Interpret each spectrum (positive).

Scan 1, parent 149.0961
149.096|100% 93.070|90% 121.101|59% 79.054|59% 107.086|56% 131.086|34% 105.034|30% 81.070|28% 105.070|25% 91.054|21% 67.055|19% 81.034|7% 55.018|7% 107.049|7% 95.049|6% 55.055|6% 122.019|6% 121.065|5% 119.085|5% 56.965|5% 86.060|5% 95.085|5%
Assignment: Ion formula C10H13O+; adduct and structure open. (p = 1.00). Retention time: 3.4 min.
Annotated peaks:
  149.096 C10H13O+ (precursor)
  131.086 C10H11+
  121.101 C9H13+
  121.065 C8H9O+
  119.085 C9H11+
  107.086 C8H11+
  107.049 C7H7O+
  105.070 C8H9+
  105.034 C7H5O+
  95.085 C7H11+
  95.049 C6H7O+
  93.070 C7H9+
  91.054 C7H7+
  81.070 C6H9+
  81.034 C5H5O+
  79.054 C6H7+
  67.055 C5H7+
  55.055 C4H7+
  55.018 C3H3O+

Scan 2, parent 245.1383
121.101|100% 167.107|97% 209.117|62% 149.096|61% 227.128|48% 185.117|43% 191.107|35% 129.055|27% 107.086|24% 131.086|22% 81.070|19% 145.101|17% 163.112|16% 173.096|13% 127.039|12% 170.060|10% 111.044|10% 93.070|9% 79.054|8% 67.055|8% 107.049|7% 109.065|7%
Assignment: Ion formula C12H21O5+; adduct and structure open. (p = 1.00). Retention time: 3.4 min.
Annotated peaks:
  227.128 C12H19O4+
  209.117 C12H17O3+
  191.107 C12H15O2+
  185.117 C10H17O3+
  173.096 C12H13O+
  167.107 C10H15O2+
  163.112 C11H15O+
  149.096 C10H13O+
  145.101 C11H13+
  131.086 C10H11+
  129.055 C6H9O3+
  127.039 C6H7O3+
  121.101 C9H13+
  111.044 C6H7O2+
  109.065 C7H9O+
  107.086 C8H11+
  107.049 C7H7O+
  93.070 C7H9+
  81.070 C6H9+
  79.054 C6H7+
  67.055 C5H7+

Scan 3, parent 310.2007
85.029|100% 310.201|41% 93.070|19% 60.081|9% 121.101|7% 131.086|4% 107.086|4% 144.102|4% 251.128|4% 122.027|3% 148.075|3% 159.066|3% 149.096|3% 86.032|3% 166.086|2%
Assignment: Fragments are those of a acylcarnitine. Mass fits CAR 10:3, C17H27NO4, as [M+H]+. The chain is known only by its carbons and double bonds. Retention time: 3.5 min.
Annotated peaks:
  310.201 C17H28NO4+ (precursor)
  131.086 C10H11+
  121.101 C9H13+
  107.086 C8H11+
  93.070 C7H9+
  85.029 C4H5O2+
  60.081 C3H10N+

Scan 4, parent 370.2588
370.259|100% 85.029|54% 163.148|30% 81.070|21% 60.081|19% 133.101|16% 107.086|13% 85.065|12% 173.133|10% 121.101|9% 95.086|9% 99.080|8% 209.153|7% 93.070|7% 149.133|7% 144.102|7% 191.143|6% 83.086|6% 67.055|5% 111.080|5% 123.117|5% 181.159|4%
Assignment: [M+H]+ of CAR 13:2;O, C20H35NO5 (rule-based lipid annotation). The places of the oxygens and of any double bond are not determined. Retention time: 3.9 min.
Annotated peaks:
  370.259 C20H36NO5+ (precursor)
  209.153 C13H21O2+
  191.143 C13H19O+
  181.159 C12H21O+
  173.133 C13H17+
  163.148 C12H19+
  149.133 C11H17+
  144.102 C7H14NO2+
  133.101 C10H13+
  123.117 C9H15+
  121.101 C9H13+
  111.080 C7H11O+
  107.086 C8H11+
  99.080 C6H11O+
  95.086 C7H11+
  93.070 C7H9+
  85.065 C5H9O+
  85.029 C4H5O2+
  83.086 C6H11+
  81.070 C6H9+
  67.055 C5H7+
  60.081 C3H10N+

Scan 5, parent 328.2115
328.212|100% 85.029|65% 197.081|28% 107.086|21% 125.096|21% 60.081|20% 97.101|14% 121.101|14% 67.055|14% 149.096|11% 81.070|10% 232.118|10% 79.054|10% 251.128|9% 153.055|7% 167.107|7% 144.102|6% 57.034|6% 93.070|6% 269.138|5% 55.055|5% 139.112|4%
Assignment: [M+H]+ of CAR 10:2;O, C17H29NO5 (rule-based lipid annotation). Retention time: 3.4 min.
Annotated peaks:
  328.212 C17H30NO5+ (precursor)
  269.138 C14H21O5+
  251.128 C14H19O4+
  232.118 C10H18NO5+
  197.081 C10H13O4+
  167.107 C10H15O2+
  153.055 C8H9O3+
  149.096 C10H13O+
  144.102 C7H14NO2+
  139.112 C9H15O+
  125.096 C8H13O+
  121.101 C9H13+
  107.086 C8H11+
  97.101 C7H13+
  93.070 C7H9+
  85.029 C4H5O2+
  81.070 C6H9+
  79.054 C6H7+
  67.055 C5H7+
  60.081 C3H10N+
  57.034 C3H5O+
  55.055 C4H7+

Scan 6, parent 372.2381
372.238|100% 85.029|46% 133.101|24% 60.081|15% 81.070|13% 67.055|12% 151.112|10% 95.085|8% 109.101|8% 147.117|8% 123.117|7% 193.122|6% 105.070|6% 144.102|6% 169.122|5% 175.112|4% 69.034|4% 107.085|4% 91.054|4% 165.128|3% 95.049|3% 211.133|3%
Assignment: acylcarnitine; CAR 12:2;O2; C19H33NO6; [M+H]+. Retention time: 3.5 min.
Annotated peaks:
  372.238 C19H34NO6+ (precursor)
  211.133 C12H19O3+
  193.122 C12H17O2+
  175.112 C12H15O+
  169.122 C10H17O2+
  165.128 C11H17O+
  151.112 C10H15O+
  147.117 C11H15+
  144.102 C7H14NO2+
  133.101 C10H13+
  123.117 C9H15+
  109.101 C8H13+
  107.085 C8H11+
  105.070 C8H9+
  95.085 C7H11+
  95.049 C6H7O+
  91.054 C7H7+
  85.029 C4H5O2+
  81.070 C6H9+
  69.034 C4H5O+
  67.055 C5H7+
  60.081 C3H10N+

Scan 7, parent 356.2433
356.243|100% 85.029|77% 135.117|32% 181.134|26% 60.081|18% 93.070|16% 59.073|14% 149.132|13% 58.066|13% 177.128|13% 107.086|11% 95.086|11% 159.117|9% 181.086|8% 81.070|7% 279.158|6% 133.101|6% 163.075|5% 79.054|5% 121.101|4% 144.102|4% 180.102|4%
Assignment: CAR 12:2;O, C19H33NO5, [M+H]+; acylcarnitine by its class-specific fragments. Retention time: 3.4 min.
Annotated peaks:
  356.243 C19H34NO5+ (precursor)
  279.158 C16H23O4+
  181.086 C10H13O3+
  180.102 C10H14NO2+
  177.128 C12H17O+
  163.075 C10H11O2+
  159.117 C12H15+
  149.132 C11H17+
  144.102 C7H14NO2+
  135.117 C10H15+
  133.101 C10H13+
  121.101 C9H13+
  107.086 C8H11+
  95.086 C7H11+
  93.070 C7H9+
  85.029 C4H5O2+
  81.070 C6H9+
  79.054 C6H7+
  60.081 C3H10N+
  58.066 C3H8N+

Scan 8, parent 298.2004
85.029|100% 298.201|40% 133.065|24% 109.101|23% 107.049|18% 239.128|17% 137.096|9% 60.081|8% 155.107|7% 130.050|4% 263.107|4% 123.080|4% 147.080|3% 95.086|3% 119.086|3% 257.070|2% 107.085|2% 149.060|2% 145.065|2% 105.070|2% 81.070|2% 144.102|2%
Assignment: CAR 9:2, C16H27NO4, [M+H]+; acylcarnitine by its class-specific fragments. Retention time: 3.6 min.
Annotated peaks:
  298.201 C16H28NO4+ (precursor)
  239.128 C13H19O4+
  155.107 C9H15O2+
  137.096 C9H13O+
  133.065 C9H9O+
  130.050 C5H8NO3+
  109.101 C8H13+
  107.049 C7H7O+
  85.029 C4H5O2+
  60.081 C3H10N+

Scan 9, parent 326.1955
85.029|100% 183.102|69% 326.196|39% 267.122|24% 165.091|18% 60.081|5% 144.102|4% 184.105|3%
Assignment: CAR 10:3;O, C17H27NO5, [M+H]+; acylcarnitine by its class-specific fragments. Retention time: 4.0 min.
Annotated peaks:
  326.196 C17H28NO5+ (precursor)
  267.122 C14H19O5+
  183.102 C10H15O3+
  165.091 C10H13O2+
  85.029 C4H5O2+
  60.081 C3H10N+

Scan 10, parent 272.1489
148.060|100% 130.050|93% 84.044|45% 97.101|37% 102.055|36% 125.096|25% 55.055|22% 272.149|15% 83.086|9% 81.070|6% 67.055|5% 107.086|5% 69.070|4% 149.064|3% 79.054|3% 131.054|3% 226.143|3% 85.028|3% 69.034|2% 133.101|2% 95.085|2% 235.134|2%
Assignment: Level 3: related to the [M+H-H2O]+ ion of 3-hydroxylauroyl glutamic acid, CCCCCCCCCC(O)CC(=O)NC(CCC(=O)O)C(=O)O, with -C4H8 (-56.0626 Da). Ion formula C13H22NO5+. Treat the relationship as a lead only. Retention time: 3.5 min.
Annotated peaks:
  272.149 C13H22NO5+ (precursor)
  226.143 C12H20NO3+
  148.060 C5H10NO4+
  130.050 C5H8NO3+
  125.096 C8H13O+
  107.086 C8H11+
  102.055 C4H8NO2+
  97.101 C7H13+
  95.085 C7H11+
  85.028 C4H5O2+
  84.044 C4H6NO+
  83.086 C6H11+
  81.070 C6H9+
  79.054 C6H7+
  69.070 C5H9+
  67.055 C5H7+
  55.055 C4H7+

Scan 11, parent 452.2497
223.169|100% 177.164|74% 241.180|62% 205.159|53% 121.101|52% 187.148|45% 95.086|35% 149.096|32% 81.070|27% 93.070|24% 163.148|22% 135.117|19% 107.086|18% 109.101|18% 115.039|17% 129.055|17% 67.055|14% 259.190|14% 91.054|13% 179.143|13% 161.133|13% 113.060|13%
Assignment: Ion C20H38NO10+, likely [M+NH4]+ of C20H34O10; structure open. (p = 0.94). Retention time: 3.9 min.
Annotated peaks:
  259.190 C14H27O4+
  241.180 C14H25O3+
  223.169 C14H23O2+
  205.159 C14H21O+
  187.148 C14H19+
  179.143 C12H19O+
  177.164 C13H21+
  163.148 C12H19+
  161.133 C12H17+
  149.096 C10H13O+
  135.117 C10H15+
  129.055 C6H9O3+
  121.101 C9H13+
  115.039 C5H7O3+
  113.060 C6H9O2+
  109.101 C8H13+
  107.086 C8H11+
  95.086 C7H11+
  93.070 C7H9+
  91.054 C7H7+
  81.070 C6H9+
  67.055 C5H7+

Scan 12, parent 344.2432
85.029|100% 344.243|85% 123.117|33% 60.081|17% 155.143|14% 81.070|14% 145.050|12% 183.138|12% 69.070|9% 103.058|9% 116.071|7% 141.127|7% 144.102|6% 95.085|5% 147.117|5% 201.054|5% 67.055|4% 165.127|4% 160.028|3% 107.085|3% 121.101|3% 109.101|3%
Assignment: Level 3: CAR 11:1;O | C18H33NO5 | [M+H]+. Retention time: 3.8 min.
Annotated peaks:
  344.243 C18H34NO5+ (precursor)
  183.138 C11H19O2+
  155.143 C10H19O+
  147.117 C11H15+
  145.050 C6H9O4+
  144.102 C7H14NO2+
  141.127 C9H17O+
  123.117 C9H15+
  116.071 C5H10NO2+
  95.085 C7H11+
  85.029 C4H5O2+
  81.070 C6H9+
  69.070 C5H9+
  60.081 C3H10N+

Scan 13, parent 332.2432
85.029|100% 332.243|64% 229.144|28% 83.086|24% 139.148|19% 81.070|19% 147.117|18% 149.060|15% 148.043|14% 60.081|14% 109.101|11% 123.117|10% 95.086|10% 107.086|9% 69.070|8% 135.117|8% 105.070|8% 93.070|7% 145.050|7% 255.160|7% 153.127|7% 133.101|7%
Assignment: Fragments are those of a acylcarnitine. Mass fits CAR 10:0;O, C17H33NO5, as [M+H]+. Retention time: 3.9 min.
Annotated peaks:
  332.243 C17H34NO5+ (precursor)
  255.160 C14H23O4+
  229.144 C12H21O4+
  153.127 C10H17O+
  149.060 C9H9O2+
  147.117 C11H15+
  145.050 C6H9O4+
  139.148 C10H19+
  135.117 C10H15+
  133.101 C10H13+
  123.117 C9H15+
  109.101 C8H13+
  107.086 C8H11+
  105.070 C8H9+
  95.086 C7H11+
  93.070 C7H9+
  85.029 C4H5O2+
  83.086 C6H11+
  81.070 C6H9+
  69.070 C5H9+
  60.081 C3H10N+

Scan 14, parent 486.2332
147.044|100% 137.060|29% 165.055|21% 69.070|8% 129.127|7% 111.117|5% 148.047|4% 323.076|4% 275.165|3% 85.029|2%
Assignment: Ion C23H36NO10+, likely [M+NH4]+ of C23H32O10; structure open. (p = 0.91). Retention time: 4.1 min.
Annotated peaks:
  165.055 C9H9O3+
  147.044 C9H7O2+
  137.060 C8H9O2+
  129.127 C8H17O+
  111.117 C8H15+
  69.070 C5H9+

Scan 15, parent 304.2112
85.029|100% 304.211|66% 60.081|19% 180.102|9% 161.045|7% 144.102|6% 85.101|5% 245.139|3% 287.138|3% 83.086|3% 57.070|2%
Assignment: acylcarnitine; CAR 8:0;O; C15H29NO5; [M+H]+. The places of the oxygens and of any double bond are not determined. Retention time: 3.4 min.
Annotated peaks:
  304.211 C15H30NO5+ (precursor)
  161.045 C6H9O5+
  144.102 C7H14NO2+
  85.101 C6H13+
  85.029 C4H5O2+
  60.081 C3H10N+

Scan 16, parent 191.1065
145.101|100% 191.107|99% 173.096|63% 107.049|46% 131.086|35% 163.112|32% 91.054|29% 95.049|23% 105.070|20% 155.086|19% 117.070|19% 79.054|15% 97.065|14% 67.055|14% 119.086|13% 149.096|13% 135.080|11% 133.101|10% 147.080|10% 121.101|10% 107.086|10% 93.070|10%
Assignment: Ion formula C12H15O2+; adduct and structure open. Possibly formed in the source. (p = 1.00). Retention time: 3.4 min.
Annotated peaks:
  191.107 C12H15O2+ (precursor)
  173.096 C12H13O+
  163.112 C11H15O+
  155.086 C12H11+
  149.096 C10H13O+
  147.080 C10H11O+
  145.101 C11H13+
  135.080 C9H11O+
  133.101 C10H13+
  131.086 C10H11+
  121.101 C9H13+
  119.086 C9H11+
  117.070 C9H9+
  107.086 C8H11+
  107.049 C7H7O+
  105.070 C8H9+
  97.065 C6H9O+
  95.049 C6H7O+
  93.070 C7H9+
  91.054 C7H7+
  79.054 C6H7+
  67.055 C5H7+

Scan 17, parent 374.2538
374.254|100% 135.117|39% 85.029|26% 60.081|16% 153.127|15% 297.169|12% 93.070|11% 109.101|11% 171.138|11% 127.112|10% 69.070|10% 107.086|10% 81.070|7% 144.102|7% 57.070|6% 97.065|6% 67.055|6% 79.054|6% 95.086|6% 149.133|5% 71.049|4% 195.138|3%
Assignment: Fragments are those of a acylcarnitine. Mass fits CAR 12:1;O2, C19H35NO6, as [M+H]+. Retention time: 3.5 min.
Annotated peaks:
  374.254 C19H36NO6+ (precursor)
  297.169 C16H25O5+
  195.138 C12H19O2+
  171.138 C10H19O2+
  153.127 C10H17O+
  149.133 C11H17+
  144.102 C7H14NO2+
  135.117 C10H15+
  127.112 C8H15O+
  109.101 C8H13+
  107.086 C8H11+
  97.065 C6H9O+
  95.086 C7H11+
  93.070 C7H9+
  85.029 C4H5O2+
  81.070 C6H9+
  79.054 C6H7+
  71.049 C4H7O+
  69.070 C5H9+
  67.055 C5H7+
  60.081 C3H10N+
  57.070 C4H9+

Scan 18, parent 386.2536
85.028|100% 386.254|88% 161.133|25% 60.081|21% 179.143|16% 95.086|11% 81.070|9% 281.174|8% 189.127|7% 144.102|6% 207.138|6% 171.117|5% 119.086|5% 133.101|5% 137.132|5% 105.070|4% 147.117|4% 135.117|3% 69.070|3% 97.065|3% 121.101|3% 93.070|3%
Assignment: Fragments are those of a acylcarnitine. Mass fits CAR 13:2;O2, C20H35NO6, as [M+H]+. The places of the oxygens and of any double bond are not determined. Retention time: 3.8 min.
Annotated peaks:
  386.254 C20H36NO6+ (precursor)
  281.174 C16H25O4+
  207.138 C13H19O2+
  189.127 C13H17O+
  179.143 C12H19O+
  171.117 C13H15+
  161.133 C12H17+
  144.102 C7H14NO2+
  137.132 C10H17+
  133.101 C10H13+
  119.086 C9H11+
  105.070 C8H9+
  95.086 C7H11+
  85.028 C4H5O2+
  81.070 C6H9+
  60.081 C3H10N+

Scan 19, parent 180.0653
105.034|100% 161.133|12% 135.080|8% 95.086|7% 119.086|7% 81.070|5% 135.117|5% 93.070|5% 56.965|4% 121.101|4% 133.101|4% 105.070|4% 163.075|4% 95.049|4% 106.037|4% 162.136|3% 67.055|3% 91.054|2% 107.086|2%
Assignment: Ion formula C9H10NO3+; adduct and structure open. Possibly formed in the source. (p = 0.97). Retention time: 4.0 min.
Annotated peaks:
  105.034 C7H5O+
  93.070 C7H9+
  81.070 C6H9+

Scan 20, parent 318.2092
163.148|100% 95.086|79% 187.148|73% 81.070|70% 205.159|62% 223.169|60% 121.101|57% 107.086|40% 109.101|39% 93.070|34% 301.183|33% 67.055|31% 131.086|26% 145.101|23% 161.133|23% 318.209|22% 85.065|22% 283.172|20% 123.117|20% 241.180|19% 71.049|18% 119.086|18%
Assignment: Ion C16H32NO3S+, likely [M+NH4]+ of C16H28O3S; structure open. (p = 0.84). Retention time: 3.9 min.
Annotated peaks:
  318.209 C16H32NO3S+ (precursor)
  301.183 C16H29O3S+
  283.172 C16H27O2S+
  241.180 C14H25O3+
  223.169 C14H23O2+
  205.159 C14H21O+
  187.148 C14H19+
  163.148 C12H19+
  161.133 C12H17+
  145.101 C11H13+
  131.086 C10H11+
  123.117 C9H15+
  121.101 C9H13+
  119.086 C9H11+
  109.101 C8H13+
  107.086 C8H11+
  95.086 C7H11+
  93.070 C7H9+
  85.065 C5H9O+
  81.070 C6H9+
  71.049 C4H7O+
  67.055 C5H7+

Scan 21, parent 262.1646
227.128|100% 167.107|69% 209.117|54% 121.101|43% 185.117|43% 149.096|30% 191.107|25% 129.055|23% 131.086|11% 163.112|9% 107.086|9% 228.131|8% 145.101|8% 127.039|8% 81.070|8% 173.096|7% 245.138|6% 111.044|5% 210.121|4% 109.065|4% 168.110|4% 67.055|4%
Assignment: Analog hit: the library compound | CCCCCCC(C(=O)O)C(O)CC(=O)O | [M+NH4]+ | delta +12.0000 | +C. Likely C12H20O5, observed as [M+NH4]+. Treat the relationship as a lead only. Retention time: 3.4 min.
Annotated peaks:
  227.128 C12H19O4+
  209.117 C12H17O3+
  191.107 C12H15O2+
  185.117 C10H17O3+
  167.107 C10H15O2+
  163.112 C11H15O+
  149.096 C10H13O+
  145.101 C11H13+
  131.086 C10H11+
  121.101 C9H13+
  111.044 C6H7O2+
  109.065 C7H9O+
  107.086 C8H11+
  81.070 C6H9+

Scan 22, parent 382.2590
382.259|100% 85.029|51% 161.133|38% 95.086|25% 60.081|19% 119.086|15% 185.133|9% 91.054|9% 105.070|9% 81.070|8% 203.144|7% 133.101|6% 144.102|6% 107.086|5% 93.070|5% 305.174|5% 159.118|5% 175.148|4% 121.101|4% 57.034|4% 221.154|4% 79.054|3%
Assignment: CAR 14:3;O, C21H35NO5, [M+H]+; acylcarnitine by its class-specific fragments. Retention time: 3.9 min.
Annotated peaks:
  382.259 C21H36NO5+ (precursor)
  305.174 C18H25O4+
  221.154 C14H21O2+
  203.144 C14H19O+
  185.133 C14H17+
  175.148 C13H19+
  161.133 C12H17+
  159.118 C12H15+
  144.102 C7H14NO2+
  133.101 C10H13+
  121.101 C9H13+
  119.086 C9H11+
  107.086 C8H11+
  105.070 C8H9+
  95.086 C7H11+
  93.070 C7H9+
  91.054 C7H7+
  85.029 C4H5O2+
  81.070 C6H9+
  79.054 C6H7+
  60.081 C3H10N+
  57.034 C3H5O+

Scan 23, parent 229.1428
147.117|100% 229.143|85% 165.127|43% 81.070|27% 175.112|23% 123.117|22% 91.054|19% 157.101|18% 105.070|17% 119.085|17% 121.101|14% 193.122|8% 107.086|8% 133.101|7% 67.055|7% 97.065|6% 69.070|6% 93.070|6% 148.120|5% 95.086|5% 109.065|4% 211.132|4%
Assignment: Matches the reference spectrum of FA 12:2;O2: C12H20O4, ion [M+H]+. Retention time: 4.0 min.
Annotated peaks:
  229.143 C12H21O4+ (precursor)
  193.122 C12H17O2+
  175.112 C12H15O+
  165.127 C11H17O+
  157.101 C12H13+
  147.117 C11H15+
  133.101 C10H13+
  123.117 C9H15+
  121.101 C9H13+
  119.085 C9H11+
  109.065 C7H9O+
  107.086 C8H11+
  105.070 C8H9+
  97.065 C6H9O+
  95.086 C7H11+
  93.070 C7H9+
  91.054 C7H7+
  81.070 C6H9+
  69.070 C5H9+
  67.055 C5H7+

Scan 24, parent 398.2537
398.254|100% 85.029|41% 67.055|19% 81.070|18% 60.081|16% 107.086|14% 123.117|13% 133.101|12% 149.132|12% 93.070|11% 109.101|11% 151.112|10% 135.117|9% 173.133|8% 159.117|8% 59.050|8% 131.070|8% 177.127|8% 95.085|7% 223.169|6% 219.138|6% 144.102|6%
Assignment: Fragments are those of a acylcarnitine. Mass fits CAR 14:3;O2, C21H35NO6, as [M+H]+. Retention time: 3.9 min.
Annotated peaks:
  398.254 C21H36NO6+ (precursor)
  223.169 C14H23O2+
  219.138 C14H19O2+
  177.127 C12H17O+
  173.133 C13H17+
  159.117 C12H15+
  151.112 C10H15O+
  149.132 C11H17+
  144.102 C7H14NO2+
  135.117 C10H15+
  133.101 C10H13+
  131.070 C6H11O3+
  123.117 C9H15+
  109.101 C8H13+
  107.086 C8H11+
  95.085 C7H11+
  93.070 C7H9+
  85.029 C4H5O2+
  81.070 C6H9+
  67.055 C5H7+
  60.081 C3H10N+
  59.050 C3H7O+

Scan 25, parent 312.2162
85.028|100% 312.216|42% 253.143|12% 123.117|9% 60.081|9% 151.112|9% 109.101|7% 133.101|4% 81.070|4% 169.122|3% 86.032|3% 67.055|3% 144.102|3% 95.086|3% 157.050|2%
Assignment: CAR 10:2, C17H29NO4, [M+H]+; acylcarnitine by its class-specific fragments. The chain is known only by its carbons and double bonds. Retention time: 3.9 min.
Annotated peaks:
  312.216 C17H30NO4+ (precursor)
  253.143 C14H21O4+
  151.112 C10H15O+
  133.101 C10H13+
  123.117 C9H15+
  109.101 C8H13+
  85.028 C4H5O2+
  60.081 C3H10N+

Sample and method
Source: Homo sapiens
Instrument: Q Exactive
This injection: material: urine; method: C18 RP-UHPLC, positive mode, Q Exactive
Dataset: IIN - Seed Urine Data
Keywords: Urine, Diabetes, Human
